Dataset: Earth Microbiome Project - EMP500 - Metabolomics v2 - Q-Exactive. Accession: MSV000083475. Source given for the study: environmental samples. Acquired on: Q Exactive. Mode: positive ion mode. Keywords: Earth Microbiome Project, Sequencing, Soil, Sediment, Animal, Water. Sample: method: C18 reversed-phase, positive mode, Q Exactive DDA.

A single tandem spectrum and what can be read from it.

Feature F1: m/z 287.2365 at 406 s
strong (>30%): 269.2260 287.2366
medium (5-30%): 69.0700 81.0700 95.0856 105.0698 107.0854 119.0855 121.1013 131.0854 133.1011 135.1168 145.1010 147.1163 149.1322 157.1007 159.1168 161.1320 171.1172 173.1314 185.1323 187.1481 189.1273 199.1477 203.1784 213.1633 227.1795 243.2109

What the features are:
F1 (287.2365): Ion formula C20H31O+; adduct and structure open.
